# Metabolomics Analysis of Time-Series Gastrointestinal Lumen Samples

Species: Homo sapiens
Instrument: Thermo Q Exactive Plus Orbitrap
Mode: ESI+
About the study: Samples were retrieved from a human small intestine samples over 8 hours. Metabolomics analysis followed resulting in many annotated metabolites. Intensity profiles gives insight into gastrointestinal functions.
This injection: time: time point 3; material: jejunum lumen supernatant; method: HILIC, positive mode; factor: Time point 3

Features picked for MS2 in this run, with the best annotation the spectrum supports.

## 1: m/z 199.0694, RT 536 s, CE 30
Mz 69.0700; rel_int 3; label C5H9+ | Mz 74.0966; rel_int 3; label C4H12N+ | Mz 128.0321; rel_int 20; label C3H7NNaO3+ | Mz 155.0434; rel_int 5; label C4H8N2NaO3+ | Mz 169.0586; rel_int 3; label C5H10N2NaO3+
Mz 199.0696; rel_int 100; label C6H12N2NaO4+ (precursor)
Annotation?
C6H12N2NaO4+; most likely C6H12N2O4 as [M+Na]+. No structure assigned. Confidence 0.96.

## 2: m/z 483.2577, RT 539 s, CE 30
Mz 72.0810; rel_int 3 | Mz 86.0966; rel_int 36; label C5H12N+ | Mz 110.0716; rel_int 33; label C5H8N3+ | Mz 136.0763; rel_int 3 | Mz 156.0772; rel_int 100; label C6H10N3O2+
Mz 187.1082; rel_int 20; label C8H15N2O3+ | Mz 215.1035; rel_int 11 | Mz 221.0197; rel_int 4; label C9H5N2O5+ | Mz 251.1509; rel_int 4 | Mz 269.1618; rel_int 20; label C12H21N4O3+
Mz 280.0937; rel_int 7; label C12H14N3O5+ | Mz 483.2586; rel_int 42; label C21H35N6O7+ (precursor)
Best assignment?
C21H35N6O7+; most likely C21H34N6O7 as [M+H]+. No structure assigned. Confidence 0.98.
Structure candidates for C21H34N6O7 [M+H]+, most likely first: CCC(C)C(NC(=O)C(CC(=O)O)NC(=O)C(N)C(C)C)C(=O)NC(Cc1cnc[nH]1)C(=O)O (in silico) (14%); CC(C)CC(NC(=O)C(CC(=O)O)NC(=O)C(N)C(C)C)C(=O)NC(Cc1cnc[nH]1)C(=O)O (in silico) (3%); something else (83%)

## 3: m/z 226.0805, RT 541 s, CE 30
Mz 112.0374; rel_int 2; label C3H7NNaO2+ | Mz 138.0164; rel_int 2 | Mz 155.0431; rel_int 55; label C4H8N2NaO3+ | Mz 208.0701; rel_int 1 | Mz 209.0541; rel_int 5; label C7H10N2NaO4+
Mz 226.0805; rel_int 100; label C7H13N3NaO4+ (precursor)
Best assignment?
C7H13N3NaO4+; most likely C7H13N3O4 as [M+Na]+. No structure assigned. Confidence 0.99.
Structure candidates for C7H13N3O4 [M+Na]+, most likely first: ala-asn, CC(N)C(=O)NC(CC(N)=O)C(=O)O (26%); Asn-Ala, CC(NC(=O)C(N)CC(N)=O)C(=O)O (7%); something else (67%)

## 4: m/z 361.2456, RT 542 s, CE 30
Mz 70.0654; rel_int 9; label C4H8N+ | Mz 74.0602; rel_int 4; label C3H8NO+ | Mz 84.0447; rel_int 3 | Mz 84.0810; rel_int 100; label C5H10N+ | Mz 86.0966; rel_int 2
Mz 101.1076; rel_int 12; label C5H13N2+ | Mz 129.1026; rel_int 90; label C6H13N2O+ | Mz 132.1023; rel_int 3 | Mz 151.0870; rel_int 4; label C8H11N2O+ | Mz 168.1138; rel_int 2
Mz 175.1196; rel_int 5; label C6H15N4O2+ | Mz 185.1292; rel_int 3 | Mz 187.1083; rel_int 15; label C8H15N2O3+ | Mz 212.1401; rel_int 5; label C10H18N3O2+ | Mz 213.1239; rel_int 4
Mz 215.1395; rel_int 2 | Mz 230.1507; rel_int 10; label C10H20N3O3+ | Mz 233.1506; rel_int 9; label C10H21N2O4+ | Mz 248.1608; rel_int 4; label C10H22N3O4+ | Mz 343.2349; rel_int 10; label C16H31N4O4+
Mz 344.1722; rel_int 2 | Mz 344.2193; rel_int 4 | Mz 361.2449; rel_int 63; label C16H33N4O5+ (precursor)
Which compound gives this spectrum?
C16H33N4O5+; most likely C16H32N4O5 as [M+H]+. No structure assigned. Confidence 0.96.
Structure candidates for C16H32N4O5 [M+H]+, most likely first: Thr-Lys-Leu, CC(C)CC(NC(=O)C(CCCCN)NC(=O)C(N)C(C)O)C(=O)O (27%); Thr-Lys-Ile, CCC(C)C(NC(=O)C(CCCCN)NC(=O)C(N)C(C)O)C(=O)O (5%); something else (68%)

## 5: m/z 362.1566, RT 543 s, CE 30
Mz 70.0655; rel_int 4 | Mz 72.0810; rel_int 100; label C4H10N+ | Mz 84.0446; rel_int 25; label C4H6NO+ | Mz 84.0810; rel_int 74; label C5H10N+ | Mz 85.0843; rel_int 25
Mz 88.0396; rel_int 9; label C3H6NO2+ | Mz 101.1076; rel_int 3 | Mz 102.0553; rel_int 20; label C4H8NO2+ | Mz 118.0865; rel_int 99; label C5H12NO2+ | Mz 129.1025; rel_int 49; label C6H13N2O+
Mz 130.1066; rel_int 29 | Mz 155.0820; rel_int 9; label C7H11N2O2+ | Mz 181.0615; rel_int 31; label C8H9N2O3+ | Mz 187.1077; rel_int 15; label C8H15N2O3+ | Mz 188.1121; rel_int 4
Mz 198.0783; rel_int 6 | Mz 199.0718; rel_int 28; label C8H11N2O4+ | Mz 217.0833; rel_int 14; label C8H13N2O5+ | Mz 225.1218; rel_int 7 | Mz 227.0669; rel_int 33; label C9H11N2O5+
Mz 231.1545; rel_int 7 | Mz 233.1143; rel_int 27; label C9H17N2O5+ | Mz 234.1534; rel_int 8 | Mz 245.0771; rel_int 13; label C9H13N2O6+ | Mz 280.1301; rel_int 7; label C13H18N3O4+
Mz 298.1408; rel_int 12; label C13H20N3O5+ | Mz 344.1471; rel_int 8 | Mz 344.2398; rel_int 10
Which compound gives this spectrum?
C14H24N3O8+; most likely C14H23N3O8 as [M+H]+. No structure assigned. Confidence 0.77.
Structure candidates for C14H23N3O8 [M+H]+, most likely first: Asp-Glu-Val, CC(C)C(NC(=O)C(CCC(=O)O)NC(=O)C(N)CC(=O)O)C(=O)O (22%); Glu-Asp-Val, CC(C)C(NC(=O)C(CC(=O)O)NC(=O)C(N)CCC(=O)O)C(=O)O (13%); Val-Asp-Glu, CC(C)C(N)C(=O)NC(CC(=O)O)C(=O)NC(CCC(=O)O)C(=O)O (4%); something else (61%)

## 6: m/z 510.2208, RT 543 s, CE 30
Mz 70.0653; rel_int 47; label C4H8N+ | Mz 129.1027; rel_int 13; label C6H13N2O+ | Mz 136.0763; rel_int 12; label C8H10NO+ | Mz 157.0977; rel_int 11; label C7H13N2O2+ | Mz 185.0926; rel_int 14; label C8H13N2O3+
Mz 193.0979; rel_int 25; label C10H13N2O2+ | Mz 203.1032; rel_int 100; label C8H15N2O4+ | Mz 221.0932; rel_int 10; label C11H13N2O3+ | Mz 230.1505; rel_int 5; label C10H20N3O3+ | Mz 272.1254; rel_int 17; label C11H18N3O5+
Mz 290.1377; rel_int 17 | Mz 308.1243; rel_int 5; label C14H18N3O5+ | Mz 329.2199; rel_int 4 | Mz 492.2081; rel_int 7
What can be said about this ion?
C22H32N5O9+; most likely C22H31N5O9 as [M+H]+. No structure assigned. Confidence 1.00.
Structure candidates for C22H31N5O9 [M+H]+, most likely first: NCC(=O)NC(Cc1ccc(O)cc1)C(=O)NC(CO)C(=O)N1CCCC1C(=O)NC(CO)C(=O)O (in silico) (21%); something else (79%)

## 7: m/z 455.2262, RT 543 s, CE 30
Mz 86.0966; rel_int 13; label C5H12N+ | Mz 102.0552; rel_int 9; label C4H8NO2+ | Mz 110.0716; rel_int 41; label C5H8N3+ | Mz 143.1184; rel_int 2 | Mz 156.0773; rel_int 100; label C6H10N3O2+
Mz 171.1131; rel_int 6; label C8H15N2O2+ | Mz 221.1044; rel_int 5; label C10H13N4O2+ | Mz 249.0989; rel_int 8; label C11H13N4O3+ | Mz 267.1100; rel_int 11; label C11H15N4O4+ | Mz 285.1201; rel_int 7; label C11H17N4O5+
Mz 307.1044; rel_int 3 | Mz 324.1308; rel_int 2 | Mz 342.1421; rel_int 11; label C13H20N5O6+ | Mz 437.2154; rel_int 4; label C19H29N6O6+ | Mz 455.2263; rel_int 64; label C19H31N6O7+ (precursor)
What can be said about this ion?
C19H31N6O7+; most likely C19H30N6O7 as [M+H]+. No structure assigned. Confidence 0.99.

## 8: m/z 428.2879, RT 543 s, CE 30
Mz 70.0653; rel_int 26; label C4H8N+ | Mz 84.0810; rel_int 11; label C5H10N+ | Mz 86.0966; rel_int 11; label C5H12N+ | Mz 101.1075; rel_int 5; label C5H13N2+ | Mz 129.1025; rel_int 17; label C6H13N2O+
Mz 130.0865; rel_int 4 | Mz 147.1133; rel_int 19; label C6H15N2O2+ | Mz 157.1340; rel_int 7; label C8H17N2O+ | Mz 185.1289; rel_int 4 | Mz 198.1742; rel_int 2
Mz 226.1557; rel_int 13; label C11H20N3O2+ | Mz 244.1663; rel_int 100; label C11H22N3O3+ | Mz 315.2033; rel_int 7; label C14H27N4O4+ | Mz 428.2878; rel_int 77; label C20H38N5O5+ (precursor)
What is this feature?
C20H38N5O5+; most likely C20H37N5O5 as [M+H]+. No structure assigned. Confidence 0.99.
Structure candidates for C20H37N5O5 [M+H]+, most likely first: CC(C)CC(NC(=O)C(C)N)C(=O)N1CCCC1C(=O)NC(CCCCN)C(=O)O (in silico) (4%); CCC(C)C(NC(=O)C(C)N)C(=O)N1CCCC1C(=O)NC(CCCCN)C(=O)O (in silico) (4%); CC(C)CC(N)C(=O)NC(C)C(=O)N1CCCC1C(=O)NC(CCCCN)C(=O)O (in silico) (3%); something else (89%)

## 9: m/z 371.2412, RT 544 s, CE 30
Mz 60.0560; rel_int 2 | Mz 70.0654; rel_int 22; label C4H8N+ | Mz 112.0872; rel_int 10; label C5H10N3+ | Mz 115.0874; rel_int 1; label C5H11N2O+ | Mz 116.0706; rel_int 2; label C5H10NO2+
Mz 129.0551; rel_int 1; label C6H9O3+ | Mz 140.0819; rel_int 3; label C6H10N3O+ | Mz 147.0658; rel_int 1; label C6H11O4+ | Mz 157.1089; rel_int 11; label C6H13N4O+ | Mz 169.1338; rel_int 3; label C9H17N2O+
Mz 195.1134; rel_int 1; label C10H15N2O2+ | Mz 196.8550; rel_int 3 | Mz 209.1411; rel_int 1; label C10H17N4O+ | Mz 211.1563; rel_int 9; label C10H19N4O+ | Mz 215.1396; rel_int 13; label C10H19N2O3+
Mz 228.1826; rel_int 3; label C10H22N5O+ | Mz 237.1355; rel_int 3; label C11H17N4O2+ | Mz 239.1502; rel_int 1; label C11H19N4O2+ | Mz 254.1620; rel_int 7; label C11H20N5O2+ | Mz 255.1465; rel_int 1; label C11H19N4O3+
Mz 256.1797; rel_int 1 | Mz 257.1616; rel_int 1; label C11H21N4O3+ | Mz 272.1733; rel_int 5 | Mz 274.1883; rel_int 2; label C11H24N5O3+ | Mz 312.1930; rel_int 3; label C15H26N3O4+
Mz 353.2318; rel_int 6 | Mz 354.2141; rel_int 7; label C16H28N5O4+ | Mz 371.2411; rel_int 100; label C16H31N6O4+ (precursor)
What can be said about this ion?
C16H31N6O4+; most likely C16H30N6O4 as [M+H]+. No structure assigned. Confidence 0.96.
Structure candidates for C16H30N6O4 [M+H]+, most likely first: Arg-Pro-Val, CC(C)C(NC(=O)C1CCCN1C(=O)C(N)CCCN=C(N)N)C(=O)O (47%); something else (53%)

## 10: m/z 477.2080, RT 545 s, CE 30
Mz 53.0210; rel_int 3 | Mz 152.0320; rel_int 4; label C5H7NNaO3+ | Mz 170.0426; rel_int 9; label C5H9NNaO4+ | Mz 178.0592; rel_int 5; label C6H9N3NaO2+ | Mz 211.1059; rel_int 18; label C8H16N2NaO3+
Mz 294.1429; rel_int 6; label C12H21N3NaO4+ | Mz 322.1379; rel_int 6; label C13H21N3NaO5+ | Mz 340.1489; rel_int 100; label C13H23N3NaO6+ | Mz 477.2074; rel_int 81; label C19H30N6NaO7+ (precursor)
What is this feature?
C19H30N6NaO7+; most likely C19H30N6O7 as [M+Na]+. No structure assigned. Another ion of the same compound would help confirm this. Confidence 0.93.

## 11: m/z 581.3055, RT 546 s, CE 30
Mz 70.0654; rel_int 6; label C4H8N+ | Mz 87.0555; rel_int 9; label C3H7N2O+ | Mz 110.0716; rel_int 78; label C5H8N3+ | Mz 116.0708; rel_int 5; label C5H10NO2+ | Mz 150.0676; rel_int 4
Mz 156.0777; rel_int 7; label C6H10N3O2+ | Mz 166.0980; rel_int 7; label C8H12N3O+ | Mz 187.1448; rel_int 21; label C9H19N2O2+ | Mz 194.0923; rel_int 4; label C9H12N3O2+ | Mz 207.0881; rel_int 8; label C9H11N4O2+
Mz 215.1394; rel_int 10; label C10H19N2O3+ | Mz 224.1149; rel_int 14; label C9H14N5O2+ | Mz 235.0835; rel_int 12; label C10H11N4O3+ | Mz 235.1198; rel_int 15; label C11H15N4O2+ | Mz 252.1100; rel_int 16; label C10H14N5O3+
Mz 253.0948; rel_int 3; label C11H9N8+ | Mz 253.1304; rel_int 13; label C11H17N4O3+ | Mz 263.1499; rel_int 4 | Mz 270.1201; rel_int 3; label C10H16N5O4+ | Mz 329.1826; rel_int 5; label C14H25N4O5+
Mz 367.1728; rel_int 6; label C15H23N6O5+ | Mz 393.1902; rel_int 5 | Mz 421.2192; rel_int 4; label C19H29N6O5+ | Mz 438.2469; rel_int 25; label C19H32N7O5+ | Mz 466.2418; rel_int 31; label C20H32N7O6+
Mz 484.2523; rel_int 8; label C20H34N7O7+ | Mz 564.2787; rel_int 6; label C25H38N7O8+ | Mz 581.3069; rel_int 100; label C25H41N8O8+ (precursor)
What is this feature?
C25H41N8O8+; most likely C25H40N8O8 as [M+H]+. No structure assigned. Confidence 1.00.
Structure candidates for C25H40N8O8 [M+H]+, most likely first: CC(C)CC(NC(=O)C(N)C(C)O)C(=O)NC(CC(N)=O)C(=O)NC(Cc1cnc[nH]1)C(=O)N1CCCC1C(=O)O (in silico) (6%); CCC(C)C(NC(=O)C(N)C(C)O)C(=O)NC(CC(N)=O)C(=O)NC(Cc1cnc[nH]1)C(=O)N1CCCC1C(=O)O (in silico) (4%); something else (90%)

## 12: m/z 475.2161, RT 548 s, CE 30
Mz 86.0967; rel_int 15; label C5H12N+ | Mz 87.0557; rel_int 16; label C3H7N2O+ | Mz 88.0395; rel_int 10; label C3H6NO2+ | Mz 102.0552; rel_int 21; label C4H8NO2+ | Mz 115.0869; rel_int 40; label C5H11N2O+
Mz 129.0660; rel_int 16; label C5H9N2O2+ | Mz 141.0661; rel_int 12; label C6H9N2O2+ | Mz 143.0820; rel_int 71; label C6H11N2O2+ | Mz 147.0768; rel_int 49; label C5H11N2O3+ | Mz 155.0820; rel_int 17; label C7H11N2O2+
Mz 159.0766; rel_int 23; label C6H11N2O3+ | Mz 183.0770; rel_int 14; label C8H11N2O3+ | Mz 184.0727; rel_int 13; label C7H10N3O3+ | Mz 187.0718; rel_int 100; label C7H11N2O4+ | Mz 200.1034; rel_int 57; label C8H14N3O3+
Mz 201.0869; rel_int 18; label C8H13N2O4+ | Mz 212.0674; rel_int 14; label C8H10N3O4+ | Mz 229.0946; rel_int 25; label C8H13N4O4+ | Mz 258.1093; rel_int 79; label C10H16N3O5+ | Mz 301.1520; rel_int 26; label C12H21N4O5+
Mz 311.1353; rel_int 13 | Mz 329.1468; rel_int 68; label C13H21N4O6+ | Mz 333.1431; rel_int 13 | Mz 344.1210; rel_int 11; label C12H18N5O7+ | Mz 355.1622; rel_int 9; label C15H23N4O6+
Mz 372.1874; rel_int 14 | Mz 400.1834; rel_int 27; label C16H26N5O7+ | Mz 475.2182; rel_int 31; label C18H31N6O9+ (precursor)
Identity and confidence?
C18H31N6O9+; most likely C18H30N6O9 as [M+H]+. No structure assigned. Confidence 0.97.

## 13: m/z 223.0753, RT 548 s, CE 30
Mz 56.0499; rel_int 13; label C3H6N+ | Mz 74.0602; rel_int 26; label C3H8NO+ | Mz 85.0398; rel_int 10; label C3H5N2O+ | Mz 88.0395; rel_int 5; label C3H6NO2+ | Mz 112.0394; rel_int 3
Mz 113.0346; rel_int 4; label C4H5N2O2+ | Mz 113.0710; rel_int 3 | Mz 131.0455; rel_int 31; label C4H7N2O3+ | Mz 140.0350; rel_int 7; label C6H6NO3+ | Mz 141.0659; rel_int 2
Mz 159.0768; rel_int 100; label C6H11N2O3+ | Mz 197.9993; rel_int 2 | Mz 206.0491; rel_int 6; label C7H12NO4S+ | Mz 223.0755; rel_int 14; label C7H15N2O4S+ (precursor)
What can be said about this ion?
C7H15N2O4S+; most likely C7H14N2O4S as [M+H]+. No structure assigned. Confidence 1.00.
Structure candidates for C7H14N2O4S [M+H]+, most likely first: 2-[[(2S)-2-amino-4-methylsulfinylbutanoyl]amino]acetic acid, CS(=O)CCC(N)C(=O)NCC(=O)O (in silico) (17%); something else (83%)

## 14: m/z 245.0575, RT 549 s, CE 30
Mz 154.0353; rel_int 18 | Mz 181.0589; rel_int 100; label C6H10N2NaO3+ | Mz 245.0574; rel_int 90; label C7H14N2NaO4S+ (precursor)
What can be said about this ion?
C7H14N2NaO4S+; most likely C7H14N2O4S as [M+Na]+. No structure assigned. Another ion of the same compound would help confirm this. Confidence 0.93.

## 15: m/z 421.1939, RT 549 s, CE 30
Mz 72.0810; rel_int 22; label C4H10N+ | Mz 74.0602; rel_int 90; label C3H8NO+ | Mz 84.0446; rel_int 6; label C4H6NO+ | Mz 109.9819; rel_int 4 | Mz 116.0709; rel_int 23; label C5H10NO2+
Mz 118.0869; rel_int 33; label C5H12NO2+ | Mz 124.1563; rel_int 4 | Mz 127.0505; rel_int 6; label C5H7N2O2+ | Mz 143.0819; rel_int 20; label C6H11N2O2+ | Mz 143.0951; rel_int 4
Mz 157.0614; rel_int 6; label C6H9N2O3+ | Mz 161.0923; rel_int 72; label C6H13N2O3+ | Mz 169.0971; rel_int 6; label C8H13N2O2+ | Mz 171.0772; rel_int 28; label C7H11N2O3+ | Mz 175.0714; rel_int 9; label C6H11N2O4+
Mz 187.1080; rel_int 25; label C8H15N2O3+ | Mz 189.0882; rel_int 49; label C7H13N2O4+ | Mz 198.0764; rel_int 6; label C9H12NO4+ | Mz 203.0667; rel_int 25; label C7H11N2O5+ | Mz 215.1036; rel_int 9; label C9H15N2O4+
Mz 233.1141; rel_int 100; label C9H17N2O5+ | Mz 286.1047; rel_int 30; label C11H16N3O6+ | Mz 304.1150; rel_int 38; label C11H18N3O7+ | Mz 320.1462; rel_int 8; label C12H22N3O7+ | Mz 359.1569; rel_int 10; label C14H23N4O7+
Mz 384.7882; rel_int 5 | Mz 387.7419; rel_int 5 | Mz 421.1925; rel_int 29; label C16H29N4O9+ (precursor)
Which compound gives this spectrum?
C16H29N4O9+; most likely C16H28N4O9 as [M+H]+. No structure assigned. Likely class: Polypeptides. Confidence 1.00.
Structure candidates for C16H28N4O9 [M+H]+, most likely first: CC(C)C(NC(=O)C(CC(=O)O)NC(=O)C(CO)NC(=O)C(N)C(C)O)C(=O)O (in silico) (22%); something else (78%)

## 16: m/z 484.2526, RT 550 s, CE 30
Mz 86.0965; rel_int 5; label C5H12N+ | Mz 110.0716; rel_int 38; label C5H8N3+ | Mz 156.0772; rel_int 100; label C6H10N3O2+ | Mz 173.1290; rel_int 25; label C8H17N2O2+ | Mz 201.1239; rel_int 13; label C9H17N2O3+
Mz 209.1040; rel_int 4 | Mz 227.1148; rel_int 11; label C9H15N4O3+ | Mz 249.0990; rel_int 3 | Mz 258.1457; rel_int 17; label C11H20N3O4+ | Mz 266.1242; rel_int 2
Mz 284.1359; rel_int 16; label C11H18N5O4+ | Mz 397.2195; rel_int 2 | Mz 466.2423; rel_int 5; label C20H32N7O6+ | Mz 484.2532; rel_int 62; label C20H34N7O7+ (precursor)
Best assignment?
C20H34N7O7+; most likely C20H33N7O7 as [M+H]+. No structure assigned. Confidence 1.00.

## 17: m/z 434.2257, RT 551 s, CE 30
Mz 60.0448; rel_int 15; label C2H6NO+ | Mz 74.0603; rel_int 7; label C3H8NO+ | Mz 86.0967; rel_int 79; label C5H12N+ | Mz 87.0557; rel_int 7; label C3H7N2O+ | Mz 133.0612; rel_int 60; label C4H9N2O3+
Mz 142.1231; rel_int 13; label C8H16NO+ | Mz 157.0611; rel_int 3 | Mz 161.0923; rel_int 10; label C6H13N2O3+ | Mz 171.0768; rel_int 5; label C7H11N2O3+ | Mz 185.0562; rel_int 12; label C7H9N2O4+
Mz 187.1448; rel_int 28; label C9H19N2O2+ | Mz 189.0874; rel_int 12; label C7H13N2O4+ | Mz 197.1291; rel_int 24; label C10H17N2O2+ | Mz 202.0829; rel_int 24; label C7H12N3O4+ | Mz 203.0670; rel_int 40; label C7H11N2O5+
Mz 215.1400; rel_int 21; label C10H19N2O3+ | Mz 220.0935; rel_int 100; label C7H14N3O5+ | Mz 259.1050; rel_int 3 | Mz 268.0931; rel_int 3 | Mz 284.1618; rel_int 18; label C13H22N3O4+
Mz 285.1204; rel_int 11; label C11H17N4O5+ | Mz 286.1042; rel_int 3 | Mz 303.1306; rel_int 3 | Mz 321.1412; rel_int 16; label C11H21N4O7+ | Mz 398.2025; rel_int 8
Mz 416.2147; rel_int 5; label C17H30N5O7+ | Mz 434.2269; rel_int 14; label C17H32N5O8+ (precursor)
Which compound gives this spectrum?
C17H32N5O8+; most likely C17H31N5O8 as [M+H]+. No structure assigned. Confidence 1.00.
Structure candidates for C17H31N5O8 [M+H]+, most likely first: CCC(C)C(N)C(=O)NC(C(=O)NC(CO)C(=O)NC(CC(N)=O)C(=O)O)C(C)O (in silico) (21%); something else (79%)

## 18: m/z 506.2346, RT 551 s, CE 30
Mz 197.0210; rel_int 2 | Mz 244.1669; rel_int 2 | Mz 268.1274; rel_int 8; label C10H19N3NaO4+ | Mz 298.1383; rel_int 36; label C11H21N3NaO5+ | Mz 323.1696; rel_int 3
Mz 339.1649; rel_int 11; label C13H24N4NaO5+ | Mz 369.1754; rel_int 100; label C14H26N4NaO6+ | Mz 506.2346; rel_int 86; label C20H33N7NaO7+ (precursor)
Annotation?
C20H33N7NaO7+; most likely C20H33N7O7 as [M+Na]+. No structure assigned. Another ion of the same compound would help confirm this. Confidence 0.93.

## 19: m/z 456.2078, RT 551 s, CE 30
Mz 70.0654; rel_int 3; label C4H8N+ | Mz 110.0717; rel_int 1 | Mz 112.0871; rel_int 2; label C5H10N3+ | Mz 128.0322; rel_int 3; label C3H7NNaO3+ | Mz 152.0326; rel_int 4; label C5H7NNaO3+
Mz 155.0429; rel_int 2; label C4H8N2NaO3+ | Mz 156.0774; rel_int 3; label C6H10N3O2+ | Mz 157.1092; rel_int 1 | Mz 229.1553; rel_int 1 | Mz 242.0756; rel_int 1
Mz 255.1322; rel_int 1 | Mz 296.1592; rel_int 6; label C12H23N3NaO4+ | Mz 298.1393; rel_int 3 | Mz 323.1700; rel_int 7 | Mz 324.1534; rel_int 6; label C13H23N3NaO5+
Mz 326.1839; rel_int 1 | Mz 342.1648; rel_int 19; label C13H25N3NaO6+ | Mz 343.2100; rel_int 1 | Mz 349.1853; rel_int 2; label C15H26N4NaO4+ | Mz 367.1966; rel_int 25; label C15H28N4NaO5+
Mz 395.1554; rel_int 2; label C15H24N4NaO7+ | Mz 412.1814; rel_int 1 | Mz 421.1723; rel_int 2 | Mz 438.1994; rel_int 2 | Mz 438.2803; rel_int 1
Mz 439.1814; rel_int 32; label C17H28N4NaO8+ | Mz 439.2555; rel_int 1 | Mz 456.2086; rel_int 100; label C17H31N5NaO8+ (precursor)
What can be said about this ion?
C17H31N5NaO8+; most likely C17H31N5O8 as [M+Na]+. No structure assigned. Another ion of the same compound would help confirm this. Confidence 0.93.

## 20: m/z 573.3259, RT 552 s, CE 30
Mz 70.0654; rel_int 34; label C4H8N+ | Mz 74.0602; rel_int 4; label C3H8NO+ | Mz 84.0810; rel_int 19; label C5H10N+ | Mz 97.0285; rel_int 6; label C5H5O2+ | Mz 112.0507; rel_int 5; label C4H6N3O+
Mz 129.1026; rel_int 45; label C6H13N2O+ | Mz 136.0621; rel_int 2; label C5H6N5+ | Mz 147.1133; rel_int 3; label C6H15N2O2+ | Mz 153.1028; rel_int 2; label C8H13N2O+ | Mz 155.0822; rel_int 2; label C7H11N2O2+
Mz 171.1134; rel_int 18; label C8H15N2O2+ | Mz 199.1079; rel_int 11; label C9H15N2O3+ | Mz 209.0937; rel_int 4 | Mz 213.0882; rel_int 14 | Mz 226.1190; rel_int 17; label C10H16N3O3+
Mz 243.1714; rel_int 2; label C12H23N2O3+ | Mz 244.1298; rel_int 13; label C10H18N3O4+ | Mz 260.1975; rel_int 22; label C12H26N3O3+ | Mz 314.1361; rel_int 10; label C13H20N3O6+ | Mz 323.1717; rel_int 5
Mz 341.1828; rel_int 12; label C15H25N4O5+ | Mz 348.0713; rel_int 2 | Mz 375.2241; rel_int 10; label C16H31N4O6+ | Mz 442.2296; rel_int 16; label C19H32N5O7+ | Mz 472.2787; rel_int 7; label C21H38N5O7+
Mz 529.3001; rel_int 5; label C23H41N6O8+ | Mz 555.3149; rel_int 11; label C25H43N6O8+ | Mz 573.3260; rel_int 100; label C25H45N6O9+ (precursor)
What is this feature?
C25H45N6O9+; most likely C25H44N6O9 as [M+H]+. No structure assigned. Confidence 1.00.

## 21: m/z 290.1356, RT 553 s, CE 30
Mz 70.0654; rel_int 100; label C4H8N+ | Mz 157.0974; rel_int 22; label C7H13N2O2+ | Mz 185.0926; rel_int 25; label C8H13N2O3+ | Mz 193.0831; rel_int 7; label C6H13N2O5+ | Mz 203.1031; rel_int 8; label C8H15N2O4+
Mz 272.1242; rel_int 2 | Mz 290.1360; rel_int 25; label C11H20N3O6+ (precursor)
Annotation?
C11H20N3O6+; most likely C11H19N3O6 as [M+H]+. No structure assigned. Likely class: Polypeptides. Confidence 0.96.
Structure candidates for C11H19N3O6 [M+H]+, most likely first: Ser-Pro-Ser, NC(CO)C(=O)N1CCCC1C(=O)NC(CO)C(=O)O (41%); Pro-Ser-Ser, O=C(O)C(CO)NC(=O)C(CO)NC(=O)C1CCCN1 (3%); something else (56%)

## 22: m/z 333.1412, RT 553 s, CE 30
Mz 86.8742; rel_int 4 | Mz 100.8605; rel_int 4 | Mz 102.0550; rel_int 20; label C4H8NO2+ | Mz 124.0401; rel_int 7; label C6H6NO2+ | Mz 141.0665; rel_int 46; label C6H9N2O2+
Mz 147.0770; rel_int 94; label C5H11N2O3+ | Mz 159.0771; rel_int 73; label C6H11N2O3+ | Mz 183.0759; rel_int 4; label C8H11N2O3+ | Mz 187.0719; rel_int 100; label C7H11N2O4+ | Mz 258.1096; rel_int 7; label C10H16N3O5+
Which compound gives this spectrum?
C12H21N4O7+; most likely C12H20N4O7 as [M+H]+. No structure assigned. Confidence 0.99.
